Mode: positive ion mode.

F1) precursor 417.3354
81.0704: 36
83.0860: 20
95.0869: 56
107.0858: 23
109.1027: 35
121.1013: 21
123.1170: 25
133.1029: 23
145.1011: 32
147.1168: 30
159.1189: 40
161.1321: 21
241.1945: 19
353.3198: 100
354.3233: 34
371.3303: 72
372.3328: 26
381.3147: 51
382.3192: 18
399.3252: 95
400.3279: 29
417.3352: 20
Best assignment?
Level 3: related to the [M+H]+ ion of 15-ketocholestane, CC(C)CCCC(C)C1CC(=O)C2C3CCC4CC(O)CCC4(C)C3CCC12C, with +O -H2 (+13.9793 Da). Formula C27H44O3, [M+H]+. The link is tentative. Retention 356 s.
Annotated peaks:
  81.0704 = C6H9+
  83.0860 = C6H11+
  107.0858 = C8H11+
  121.1013 = C9H13+
  123.1170 = C9H15+
  145.1011 = C11H13+
  147.1168 = C11H15+
  161.1321 = C12H17+
  241.1945 = C18H25+ loss of C9H20O3
  381.3147 = C27H41O+ loss of 2 H2O
  399.3252 = C27H43O2+ loss of H2O
  417.3352 = C27H45O3+ precursor

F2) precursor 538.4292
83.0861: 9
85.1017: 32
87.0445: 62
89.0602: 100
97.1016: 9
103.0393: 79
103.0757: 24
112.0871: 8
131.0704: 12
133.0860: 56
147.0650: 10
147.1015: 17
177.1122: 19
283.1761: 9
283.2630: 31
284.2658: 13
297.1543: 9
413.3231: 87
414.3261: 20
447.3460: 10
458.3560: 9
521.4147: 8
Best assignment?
Ion C28H60NO8+, likely [M+NH4]+ of C28H56O8; structure open. Confidence 0.98. Retention 358 s.
Candidates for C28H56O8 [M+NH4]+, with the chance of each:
  CCCCCCCCCCCCCCCCOCCOCCOCCOCCOCCOCC(=O)O 27%
  other 73%
Annotated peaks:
  83.0861 = C6H11+
  85.1017 = C6H13+
  87.0445 = C4H7O2+
  97.1016 = C7H13+
  103.0393 = C4H7O3+
  103.0757 = C5H11O2+
  131.0704 = C6H11O3+
  147.0650 = C6H11O4+
  147.1015 = C7H15O3+
  283.1761 = C12H27O7+
  283.2630 = C18H35O2+
  297.1543 = C12H25O8+

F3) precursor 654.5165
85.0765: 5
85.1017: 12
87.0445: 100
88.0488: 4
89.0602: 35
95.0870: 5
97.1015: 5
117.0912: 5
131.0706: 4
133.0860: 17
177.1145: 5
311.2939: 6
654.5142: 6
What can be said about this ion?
Ion C34H72NO10+, likely [M+NH4]+ of C34H68O10; structure open. Confidence 0.94. Retention 367 s.
Candidates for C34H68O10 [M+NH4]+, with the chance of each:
  CCCCCCCCCCCCCCCCOCCOCCOCCOCCOCCOCCOCCOCCOC(C)=O 46%
  CCCCCCCCCCCCCCCCCC(=O)OCCOCCOCCOCCOCCOCCOCCOCCO 5%
  other 49%
Annotated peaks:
  85.1017 = C6H13+
  87.0445 = C4H7O2+
  97.1015 = C7H13+
  117.0912 = C6H13O2+
  131.0706 = C6H11O3+
  311.2939 = C20H39O2+
  654.5142 = C34H72NO10+ precursor

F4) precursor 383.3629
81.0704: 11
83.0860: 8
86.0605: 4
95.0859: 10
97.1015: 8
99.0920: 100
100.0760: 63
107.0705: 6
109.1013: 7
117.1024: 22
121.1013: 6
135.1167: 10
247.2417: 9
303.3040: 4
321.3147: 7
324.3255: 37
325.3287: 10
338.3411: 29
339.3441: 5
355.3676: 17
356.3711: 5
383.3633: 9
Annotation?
Ion C23H47N2O2+, likely [M+H]+ of C23H46N2O2; structure open. Confidence 0.93. Retention 351 s.
Annotated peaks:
  81.0704 = C6H9+
  83.0860 = C6H11+
  86.0605 = C4H8NO+
  95.0859 = C7H11+
  97.1015 = C7H13+
  99.0920 = C5H11N2+
  100.0760 = C5H10NO+
  109.1013 = C8H13+
  117.1024 = C5H13N2O+
  121.1013 = C9H13+
  135.1167 = C10H15+
  303.3040 = C22H39+ loss of CH8N2O2
  321.3147 = C22H41O+ loss of CH6N2O
  324.3255 = C21H42NO+ loss of C2H5NO
  338.3411 = C22H44NO+ loss of CH3NO
  355.3676 = C22H47N2O+ loss of CO
  383.3633 = C23H47N2O2+ precursor

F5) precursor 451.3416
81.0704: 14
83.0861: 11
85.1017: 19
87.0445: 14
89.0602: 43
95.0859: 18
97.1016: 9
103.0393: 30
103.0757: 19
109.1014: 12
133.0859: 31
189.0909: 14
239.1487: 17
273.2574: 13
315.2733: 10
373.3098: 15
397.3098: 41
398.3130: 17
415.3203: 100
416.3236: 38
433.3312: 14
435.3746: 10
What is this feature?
Ion formula C27H47O5+; adduct and structure open. Confidence 0.93. Retention 339 s.
Annotated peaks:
  81.0704 = C6H9+
  83.0861 = C6H11+
  85.1017 = C6H13+
  87.0445 = C4H7O2+
  95.0859 = C7H11+
  97.1016 = C7H13+
  103.0393 = C4H7O3+
  103.0757 = C5H11O2+
  109.1014 = C8H13+
  189.0909 = C12H13O2+
  273.2574 = C20H33+ loss of C7H14O5
  373.3098 = C25H41O2+ loss of C2H6O3
  397.3098 = C27H41O2+ loss of 3 H2O
  415.3203 = C27H43O3+ loss of 2 H2O
  433.3312 = C27H45O4+ loss of H2O

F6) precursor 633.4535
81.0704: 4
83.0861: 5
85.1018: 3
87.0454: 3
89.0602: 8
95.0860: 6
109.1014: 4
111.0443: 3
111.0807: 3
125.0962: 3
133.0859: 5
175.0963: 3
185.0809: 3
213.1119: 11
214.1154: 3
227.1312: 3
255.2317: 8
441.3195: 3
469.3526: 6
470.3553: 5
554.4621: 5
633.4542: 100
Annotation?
Ion C32H66NaO10+, likely [M+Na]+ of C32H66O10; structure open. This ion alone may not settle the call. Confidence 0.92. Retention 347 s.
Annotated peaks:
  81.0704 = C6H9+
  83.0861 = C6H11+
  85.1018 = C6H13+
  89.0602 = C4H9O2+
  95.0860 = C7H11+
  109.1014 = C8H13+
  111.0443 = C6H7O2+
  111.0807 = C7H11O+
  175.0963 = C8H15O4+
  185.0809 = C9H13O4+
  213.1119 = C11H17O4+
  255.2317 = C16H31O2+
  441.3195 = C23H46NaO6+ loss of C9H20O4
  469.3526 = C25H50NaO6+ loss of C7H16O4
  633.4542 = C32H66NaO10+ precursor

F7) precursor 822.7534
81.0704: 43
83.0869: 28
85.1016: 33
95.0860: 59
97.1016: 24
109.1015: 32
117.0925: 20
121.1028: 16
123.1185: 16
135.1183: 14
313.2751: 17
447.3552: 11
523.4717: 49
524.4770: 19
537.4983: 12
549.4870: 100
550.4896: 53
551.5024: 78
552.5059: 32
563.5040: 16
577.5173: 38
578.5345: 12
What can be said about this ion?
Level 3: TG 48:1 | C51H96O6 | [M+NH4]+. Retention 429 s.
Annotated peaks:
  81.0704 = C6H9+
  85.1016 = C6H13+
  95.0860 = C7H11+
  97.1016 = C7H13+
  109.1015 = C8H13+
  313.2751 = C19H37O3+
  523.4717 = C33H63O4+
  549.4870 = C35H65O4+
  551.5024 = C35H67O4+
  563.5040 = C36H67O4+
  577.5173 = C37H69O4+

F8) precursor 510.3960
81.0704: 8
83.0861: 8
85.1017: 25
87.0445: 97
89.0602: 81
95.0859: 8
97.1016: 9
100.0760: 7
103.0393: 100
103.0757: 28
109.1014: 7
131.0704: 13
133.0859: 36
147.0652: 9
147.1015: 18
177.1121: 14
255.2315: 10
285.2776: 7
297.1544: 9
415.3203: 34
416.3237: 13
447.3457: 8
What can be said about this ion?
Ion C26H56NO8+, likely [M+NH4]+ of C26H52O8; structure open. Confidence 0.94. Retention 345 s.
Candidates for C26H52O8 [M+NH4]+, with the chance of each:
  CCCCCCCCCCCCCCOCCOCCOCCOCCOCCOCC(=O)O 13%
  other 87%
Annotated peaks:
  81.0704 = C6H9+
  83.0861 = C6H11+
  85.1017 = C6H13+
  87.0445 = C4H7O2+
  89.0602 = C4H9O2+
  95.0859 = C7H11+
  97.1016 = C7H13+
  103.0393 = C4H7O3+
  103.0757 = C5H11O2+
  109.1014 = C8H13+
  131.0704 = C6H11O3+
  147.0652 = C6H11O4+
  147.1015 = C7H15O3+
  177.1121 = C8H17O4+
  255.2315 = C16H31O2+
  297.1544 = C12H25O8+

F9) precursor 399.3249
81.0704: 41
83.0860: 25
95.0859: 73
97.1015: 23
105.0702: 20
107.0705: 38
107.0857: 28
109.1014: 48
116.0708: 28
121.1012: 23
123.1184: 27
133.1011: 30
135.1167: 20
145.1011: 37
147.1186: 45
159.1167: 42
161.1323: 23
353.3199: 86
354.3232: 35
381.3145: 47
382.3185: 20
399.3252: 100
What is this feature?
Ion formula C27H43O2+; adduct and structure open. Confidence 1.00. Retention 355 s.
Annotated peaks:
  81.0704 = C6H9+
  83.0860 = C6H11+
  95.0859 = C7H11+
  97.1015 = C7H13+
  105.0702 = C8H9+
  107.0857 = C8H11+
  109.1014 = C8H13+
  121.1012 = C9H13+
  135.1167 = C10H15+
  145.1011 = C11H13+
  159.1167 = C12H15+
  161.1323 = C12H17+
  353.3199 = C26H41+ loss of CH2O2
  381.3145 = C27H41O+ loss of H2O
  399.3252 = C27H43O2+ precursor

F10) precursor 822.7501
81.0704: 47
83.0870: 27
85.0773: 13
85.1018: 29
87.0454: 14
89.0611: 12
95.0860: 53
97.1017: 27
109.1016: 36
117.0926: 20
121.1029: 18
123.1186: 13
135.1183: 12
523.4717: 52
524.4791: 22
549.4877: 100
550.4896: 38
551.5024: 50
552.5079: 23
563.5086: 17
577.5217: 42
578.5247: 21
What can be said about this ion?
triacylglycerol; TG 48:1; C51H96O6; [M+NH4]+. Retention 392 s.
Annotated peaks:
  81.0704 = C6H9+
  85.1018 = C6H13+
  95.0860 = C7H11+
  97.1017 = C7H13+
  109.1016 = C8H13+
  523.4717 = C33H63O4+
  549.4877 = C35H65O4+
  551.5024 = C35H67O4+
  577.5217 = C37H69O4+

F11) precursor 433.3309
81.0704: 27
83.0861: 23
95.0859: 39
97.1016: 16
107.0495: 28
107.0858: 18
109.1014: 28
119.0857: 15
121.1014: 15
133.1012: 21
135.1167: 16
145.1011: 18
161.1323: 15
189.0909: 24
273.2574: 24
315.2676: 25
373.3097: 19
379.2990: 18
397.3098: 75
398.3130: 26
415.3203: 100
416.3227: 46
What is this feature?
Ion formula C27H45O4+; adduct and structure open. Confidence 1.00. Retention 339 s.
Annotated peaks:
  81.0704 = C6H9+
  83.0861 = C6H11+
  95.0859 = C7H11+
  97.1016 = C7H13+
  107.0495 = C7H7O+
  107.0858 = C8H11+
  109.1014 = C8H13+
  119.0857 = C9H11+
  121.1014 = C9H13+
  135.1167 = C10H15+
  145.1011 = C11H13+
  161.1323 = C12H17+
  189.0909 = C12H13O2+
  273.2574 = C20H33+ loss of C7H12O4
  315.2676 = C22H35O+ loss of C5H10O3
  373.3097 = C25H41O2+ loss of C2H4O2
  379.2990 = C27H39O+ loss of 3 H2O
  397.3098 = C27H41O2+ loss of 2 H2O
  415.3203 = C27H43O3+ loss of H2O

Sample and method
Listed for the study as a whole: Homo sapiens, environmental samples
MS platform: Orbitrap (Q-Exactive)
Study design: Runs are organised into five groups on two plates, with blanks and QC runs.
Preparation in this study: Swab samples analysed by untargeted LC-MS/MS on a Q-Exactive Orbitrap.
Material: swab
MassIVE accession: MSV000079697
